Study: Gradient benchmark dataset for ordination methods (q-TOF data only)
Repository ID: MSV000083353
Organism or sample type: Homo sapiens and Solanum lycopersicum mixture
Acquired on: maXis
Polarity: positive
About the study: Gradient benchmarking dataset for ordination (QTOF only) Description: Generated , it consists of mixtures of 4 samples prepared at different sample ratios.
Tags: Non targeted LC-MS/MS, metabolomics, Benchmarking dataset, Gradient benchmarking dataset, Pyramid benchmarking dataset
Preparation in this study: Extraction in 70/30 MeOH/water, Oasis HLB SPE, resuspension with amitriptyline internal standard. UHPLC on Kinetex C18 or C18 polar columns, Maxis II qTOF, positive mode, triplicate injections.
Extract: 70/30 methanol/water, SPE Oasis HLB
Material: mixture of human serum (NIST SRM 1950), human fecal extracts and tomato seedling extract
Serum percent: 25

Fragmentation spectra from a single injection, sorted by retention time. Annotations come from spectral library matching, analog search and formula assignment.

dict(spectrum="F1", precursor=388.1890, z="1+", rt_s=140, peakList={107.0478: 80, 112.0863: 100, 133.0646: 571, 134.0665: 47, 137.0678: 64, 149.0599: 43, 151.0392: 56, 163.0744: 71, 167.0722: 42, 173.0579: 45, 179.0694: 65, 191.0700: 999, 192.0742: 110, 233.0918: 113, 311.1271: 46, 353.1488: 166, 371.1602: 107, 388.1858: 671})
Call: C20H26N3O5+; most likely C20H25N3O5 as [M+H]+. No structure assigned. Estimated probability 0.83.
Peak assignments: 112.0863: C5H10N3+; 133.0646: C9H9O+; 149.0599: C9H9O2+; 151.0392: C8H7O3+; 163.0744: C10H11O2+; 179.0694: C10H11O3+; 191.0700: C11H11O3+; 233.0918: C12H13N2O3+; 311.1271: C19H19O4+ (loss of CH7N3O); 353.1488: C20H21N2O4+ (loss of H2O + NH3); 371.1602: C20H23N2O5+ (loss of NH3); 388.1858: precursor

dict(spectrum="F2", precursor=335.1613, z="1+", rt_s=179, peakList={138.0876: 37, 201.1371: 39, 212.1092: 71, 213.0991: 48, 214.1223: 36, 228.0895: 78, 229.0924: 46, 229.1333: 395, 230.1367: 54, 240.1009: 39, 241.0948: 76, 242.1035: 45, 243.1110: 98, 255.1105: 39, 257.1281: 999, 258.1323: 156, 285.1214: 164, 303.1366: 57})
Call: C17H23N2O5+; most likely C17H22N2O5 as [M+H]+. No structure assigned. Estimated probability 0.92.
Peak assignments: 229.1333: C14H17N2O+; 243.1110: C14H15N2O2+ (loss of C3H8O3); 257.1281: C15H17N2O2+ (loss of C2H6O3); 285.1214: C16H17N2O3+ (loss of CH6O2)

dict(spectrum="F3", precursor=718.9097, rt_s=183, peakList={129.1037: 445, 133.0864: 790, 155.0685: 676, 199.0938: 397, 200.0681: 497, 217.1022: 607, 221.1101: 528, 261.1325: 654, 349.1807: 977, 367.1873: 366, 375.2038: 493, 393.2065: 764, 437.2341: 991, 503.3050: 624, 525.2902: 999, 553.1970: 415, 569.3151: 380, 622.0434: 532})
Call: Unknown.

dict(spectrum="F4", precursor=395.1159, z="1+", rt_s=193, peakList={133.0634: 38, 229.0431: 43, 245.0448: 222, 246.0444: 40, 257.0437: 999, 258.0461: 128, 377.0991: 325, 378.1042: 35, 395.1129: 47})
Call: C22H19O7+; most likely C22H18O7 as [M+H]+. No structure assigned. Estimated probability 0.99.
Peak assignments: 245.0448: C13H9O5+; 257.0437: C14H9O5+; 377.0991: C22H17O6+ (loss of H2O); 395.1129: precursor

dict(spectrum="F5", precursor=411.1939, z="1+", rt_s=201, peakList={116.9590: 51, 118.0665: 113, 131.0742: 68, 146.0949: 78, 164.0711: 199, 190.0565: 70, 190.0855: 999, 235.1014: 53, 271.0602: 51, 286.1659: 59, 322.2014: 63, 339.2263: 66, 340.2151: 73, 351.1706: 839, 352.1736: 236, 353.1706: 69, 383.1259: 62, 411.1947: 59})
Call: C23H27N2O5+; most likely C23H26N2O5 as [M+H]+. No structure assigned. Estimated probability 0.93.
Peak assignments: 164.0711: C9H10NO2+; 190.0855: C11H12NO2+; 271.0602: C15H11O5+; 351.1706: C21H23N2O3+ (loss of C2H4O2); 411.1947: precursor
Possible structures for C23H26N2O5 [M+H]+ (probability): COC(=O)C(CCc1ccccc1)NC1CCc2ccccc2N(CC(=O)O)C1=O (in silico), p=0.12; other, p=0.88

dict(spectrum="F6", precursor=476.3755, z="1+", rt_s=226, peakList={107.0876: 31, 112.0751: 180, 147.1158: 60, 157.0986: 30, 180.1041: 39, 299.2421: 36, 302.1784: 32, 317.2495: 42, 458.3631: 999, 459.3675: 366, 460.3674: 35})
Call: Composition C29H50NO4+; not identified further. Estimated probability 0.98.
Peak assignments: 112.0751: C6H10NO+; 147.1158: C11H15+; 458.3631: C29H48NO3+ (loss of H2O)

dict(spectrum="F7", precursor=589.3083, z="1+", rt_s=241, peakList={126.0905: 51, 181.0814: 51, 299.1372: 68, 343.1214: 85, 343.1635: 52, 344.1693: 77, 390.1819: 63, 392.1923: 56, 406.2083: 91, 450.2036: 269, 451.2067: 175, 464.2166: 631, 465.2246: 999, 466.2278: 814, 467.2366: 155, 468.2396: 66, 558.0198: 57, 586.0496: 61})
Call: C33H41N4O6+; most likely C33H40N4O6 as [M+H]+. No structure assigned. Estimated probability 0.96.
Peak assignments: 126.0905: C7H12NO+; 181.0814: C5H13N2O5+; 299.1372: C17H19N2O3+; 343.1635: C19H23N2O4+; 450.2036: C30H28NO3+; 464.2166: C26H30N3O5+
Possible structures for C33H40N4O6 [M+H]+ (probability): CC=C1C(=CC2=NC(=Cc3[nH]c(CC4NC(=O)C(CC)=C4C)c(C)c3CCC(=O)O)C(CCC(=O)O)=C2C)NC(=O)C1C (in silico), p=0.14; other, p=0.86

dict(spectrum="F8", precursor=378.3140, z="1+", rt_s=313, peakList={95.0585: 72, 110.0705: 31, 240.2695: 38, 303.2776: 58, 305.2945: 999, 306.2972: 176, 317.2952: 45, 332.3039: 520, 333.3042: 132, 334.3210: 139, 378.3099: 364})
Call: C22H40N3O2+; most likely C22H39N3O2 as [M+H]+. No structure assigned. Likely class: Carboxylic acids and derivatives. Estimated probability 0.96.
Peak assignments: 303.2776: C20H35N2+ (loss of C2H5NO2); 305.2945: C20H37N2+ (loss of C2H3NO2); 317.2952: C21H37N2+ (loss of CH3NO2); 332.3039: C21H38N3+ (loss of CH2O2); 334.3210: C21H40N3+ (loss of CO2); 378.3099: precursor
Possible structures for C22H39N3O2 [M+H]+ (probability): CCCCCCCCCCCCCCCC1NC(C(=O)O)Cc2[nH]cnc21 (in silico), p=0.19; other, p=0.81

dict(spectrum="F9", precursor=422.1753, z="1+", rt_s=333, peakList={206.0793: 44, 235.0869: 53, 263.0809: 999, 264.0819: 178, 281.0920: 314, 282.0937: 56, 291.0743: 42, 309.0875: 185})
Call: C23H24N3O5+; most likely C23H23N3O5 as [M+H]+. No structure assigned. Likely class: Harmala alkaloids. Estimated probability 0.90.
Peak assignments: 235.0869: C15H11N2O+; 263.0809: C16H11N2O2+; 281.0920: C16H13N2O3+; 291.0743: C17H11N2O3+; 309.0875: C17H13N2O4+
Possible structures for C23H23N3O5 [M+H]+ (probability): CC(C)CC(NC(=O)c1cc2c([nH]c3ccccc32)c(-c2ccc(CO)o2)n1)C(=O)O (in silico), p=0.11; CCC(C)C(NC(=O)c1cc2c([nH]c3ccccc32)c(-c2ccc(CO)o2)n1)C(=O)O (in silico), p=0.08; other, p=0.81

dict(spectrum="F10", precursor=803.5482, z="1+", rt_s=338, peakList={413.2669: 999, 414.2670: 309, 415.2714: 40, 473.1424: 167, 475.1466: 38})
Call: Composition C48H76NaO8+; not identified further. Estimated probability 0.96.

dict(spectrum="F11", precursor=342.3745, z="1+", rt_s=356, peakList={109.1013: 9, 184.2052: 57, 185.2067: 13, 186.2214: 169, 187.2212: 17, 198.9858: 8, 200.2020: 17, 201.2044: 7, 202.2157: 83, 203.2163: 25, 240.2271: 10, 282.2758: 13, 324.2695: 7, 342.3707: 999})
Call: C22H48NO+; most likely C22H48NO as [M]+. No structure assigned. Estimated probability 0.92.
Peak assignments: 109.1013: C8H13+; 184.2052: C12H26N+; 186.2214: C12H28N+; 202.2157: C12H28NO+; 342.3707: precursor
Possible structures for C22H48NO [M]+ (probability): CCCCCCCCCC[N+](C)(C)CCCCCCCCCCO (in silico), p=0.21; other, p=0.79

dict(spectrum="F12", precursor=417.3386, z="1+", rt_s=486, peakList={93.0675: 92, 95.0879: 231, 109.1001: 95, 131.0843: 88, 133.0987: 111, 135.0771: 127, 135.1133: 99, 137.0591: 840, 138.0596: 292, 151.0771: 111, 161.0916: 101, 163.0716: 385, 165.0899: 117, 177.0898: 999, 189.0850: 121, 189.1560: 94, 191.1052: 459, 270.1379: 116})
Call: Composition C27H45O3+; not identified further. Estimated probability 0.96.
Peak assignments: 109.1001: C8H13+; 131.0843: C10H11+; 137.0591: C8H9O2+; 165.0899: C10H13O2+; 177.0898: C11H13O2+; 191.1052: C12H15O2+

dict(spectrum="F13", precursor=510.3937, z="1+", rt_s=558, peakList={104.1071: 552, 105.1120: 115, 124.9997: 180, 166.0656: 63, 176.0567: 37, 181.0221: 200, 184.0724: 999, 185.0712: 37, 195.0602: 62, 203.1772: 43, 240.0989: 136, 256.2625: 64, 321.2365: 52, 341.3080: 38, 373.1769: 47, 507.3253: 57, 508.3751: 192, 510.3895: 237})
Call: Tentative: LPC O-18:0 (C26H56NO6P, [M+H]+). Class: ether lysophosphatidylcholine.
Peak assignments: 104.1071: C5H14NO+; 124.9997: C2H6O4P+; 184.0724: C5H15NO4P+; 240.0989: C8H19NO5P+; 510.3895: precursor

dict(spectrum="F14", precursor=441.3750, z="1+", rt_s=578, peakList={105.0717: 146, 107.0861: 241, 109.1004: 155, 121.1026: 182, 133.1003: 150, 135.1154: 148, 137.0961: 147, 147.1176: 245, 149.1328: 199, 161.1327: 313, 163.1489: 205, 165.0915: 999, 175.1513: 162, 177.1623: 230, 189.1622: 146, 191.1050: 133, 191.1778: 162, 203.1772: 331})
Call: Composition C30H49O2+; not identified further. Likely class: Prenol lipids. Estimated probability 0.99.
Peak assignments: 107.0861: C8H11+; 109.1004: C8H13+; 133.1003: C10H13+; 137.0961: C9H13O+; 149.1328: C11H17+; 161.1327: C12H17+; 165.0915: C10H13O2+

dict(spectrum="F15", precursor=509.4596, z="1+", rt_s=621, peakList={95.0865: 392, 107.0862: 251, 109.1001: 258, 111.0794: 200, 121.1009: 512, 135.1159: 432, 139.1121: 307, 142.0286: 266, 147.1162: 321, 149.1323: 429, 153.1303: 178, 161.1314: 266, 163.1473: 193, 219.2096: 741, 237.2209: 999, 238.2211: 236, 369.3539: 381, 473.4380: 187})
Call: Composition C32H61O4+; not identified further. Estimated probability 0.98.
Peak assignments: 107.0862: C8H11+; 109.1001: C8H13+; 111.0794: C7H11O+; 121.1009: C9H13+; 135.1159: C10H15+; 139.1121: C9H15O+; 147.1162: C11H15+; 149.1323: C11H17+; 161.1314: C12H17+; 163.1473: C12H19+; 219.2096: C16H27+; 237.2209: C16H29O+

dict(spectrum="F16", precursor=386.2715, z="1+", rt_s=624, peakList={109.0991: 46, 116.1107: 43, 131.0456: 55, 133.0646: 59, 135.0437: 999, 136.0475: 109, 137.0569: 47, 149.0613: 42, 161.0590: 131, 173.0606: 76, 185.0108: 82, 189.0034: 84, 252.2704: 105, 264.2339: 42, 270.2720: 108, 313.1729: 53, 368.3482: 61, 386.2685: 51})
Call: Composition C24H36NO3+; not identified further. Likely class: Benzodioxoles. Estimated probability 0.93.
Peak assignments: 133.0646: C9H9O+; 135.0437: C8H7O2+; 161.0590: C10H9O2+; 386.2685: precursor

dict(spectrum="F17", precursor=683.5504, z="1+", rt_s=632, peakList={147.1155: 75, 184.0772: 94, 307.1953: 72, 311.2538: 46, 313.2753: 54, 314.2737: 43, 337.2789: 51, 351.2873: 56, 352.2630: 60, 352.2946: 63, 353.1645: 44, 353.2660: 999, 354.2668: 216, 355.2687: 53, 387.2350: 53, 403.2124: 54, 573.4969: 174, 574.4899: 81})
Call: Composition C38H76NaO8+; not identified further. Estimated probability 0.95.
Peak assignments: 147.1155: C11H15+; 311.2538: C17H36NaO3+; 387.2350: C18H36NaO7+

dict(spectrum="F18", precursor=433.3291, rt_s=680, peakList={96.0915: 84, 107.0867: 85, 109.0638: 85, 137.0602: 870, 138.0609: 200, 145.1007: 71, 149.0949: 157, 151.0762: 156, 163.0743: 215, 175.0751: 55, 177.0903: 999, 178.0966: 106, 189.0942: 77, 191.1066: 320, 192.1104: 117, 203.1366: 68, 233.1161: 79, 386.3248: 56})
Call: Unassigned.

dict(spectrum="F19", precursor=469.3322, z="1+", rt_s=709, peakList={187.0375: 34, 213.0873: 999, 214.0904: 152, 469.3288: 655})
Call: Composition C28H46NaO4+; not identified further. This ion alone may not settle the call. Estimated probability 0.91.
Peak assignments: 213.0873: C12H14NaO2+; 469.3288: precursor

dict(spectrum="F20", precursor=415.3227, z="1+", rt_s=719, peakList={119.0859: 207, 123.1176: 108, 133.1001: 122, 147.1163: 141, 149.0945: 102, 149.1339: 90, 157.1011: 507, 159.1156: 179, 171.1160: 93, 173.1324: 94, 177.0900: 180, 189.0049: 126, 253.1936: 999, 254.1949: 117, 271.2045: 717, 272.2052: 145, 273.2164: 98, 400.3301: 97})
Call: Tentative: diosgenin (C27H42O3, [M+H]+), C12CCC3(C)C(CC4OC5(CCC(C)CO5)C(C)C43)C1CC=C1CC(O)CCC12C, or a close isomer. Class: Lipids and lipid-like molecules > Prenol lipids.
Peak assignments: 119.0859: C9H11+; 133.1001: C10H13+; 147.1163: C11H15+; 157.1011: C12H13+; 159.1156: C12H15+; 171.1160: C13H15+; 173.1324: C13H17+; 253.1936: C19H25+; 271.2045: C19H27O+

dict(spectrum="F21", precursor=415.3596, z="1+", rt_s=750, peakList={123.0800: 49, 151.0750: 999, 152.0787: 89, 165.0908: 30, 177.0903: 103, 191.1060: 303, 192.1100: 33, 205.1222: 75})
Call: Best ion formula, uncertain: C28H47O2+. Likely class: Prenol lipids. Estimated probability 0.87.
Peak assignments: 123.0800: C8H11O+; 151.0750: C9H11O2+; 177.0903: C11H13O2+; 191.1060: C12H15O2+; 205.1222: C13H17O2+

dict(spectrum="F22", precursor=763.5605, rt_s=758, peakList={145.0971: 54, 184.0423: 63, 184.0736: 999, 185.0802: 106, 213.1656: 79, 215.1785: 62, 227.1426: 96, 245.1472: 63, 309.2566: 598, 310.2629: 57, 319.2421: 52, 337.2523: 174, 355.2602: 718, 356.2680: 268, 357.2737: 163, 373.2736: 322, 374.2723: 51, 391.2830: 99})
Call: Unknown.

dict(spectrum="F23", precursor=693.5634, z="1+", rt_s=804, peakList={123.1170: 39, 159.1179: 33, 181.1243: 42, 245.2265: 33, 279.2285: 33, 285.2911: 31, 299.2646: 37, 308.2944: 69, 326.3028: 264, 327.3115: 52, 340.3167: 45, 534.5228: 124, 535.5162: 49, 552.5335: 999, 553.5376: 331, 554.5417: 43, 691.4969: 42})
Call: [M+H]+ of PE-Cer 35:0;O3, C37H77N2O7P. Estimated probability 0.90.
Peak assignments: 308.2944: C20H38NO+; 534.5228: C35H68NO2+; 535.5162: C34H67N2O2+; 552.5335: C35H70NO3+

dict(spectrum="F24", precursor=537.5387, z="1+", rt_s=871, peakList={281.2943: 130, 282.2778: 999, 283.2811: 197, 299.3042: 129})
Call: C34H69N2O2+; most likely C34H68N2O2 as [M+H]+. No structure assigned. Estimated probability 1.00.
Peak assignments: 281.2943: C18H37N2+; 282.2778: C18H36NO+; 299.3042: C18H39N2O+
Possible structures for C34H68N2O2 [M+H]+ (probability): N-[2-(hexadecanoylamino)ethyl]hexadecanamide, CCCCCCCCCCCCCCCC(=O)NCCNC(=O)CCCCCCCCCCCCCCC, p=0.60; other, p=0.40

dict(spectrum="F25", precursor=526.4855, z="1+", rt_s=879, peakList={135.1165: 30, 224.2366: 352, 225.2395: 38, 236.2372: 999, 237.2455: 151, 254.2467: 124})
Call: Composition C32H64NO4+; not identified further. Estimated probability 1.00.
Peak assignments: 224.2366: C15H30N+; 236.2372: C16H30N+; 254.2467: C16H32NO+
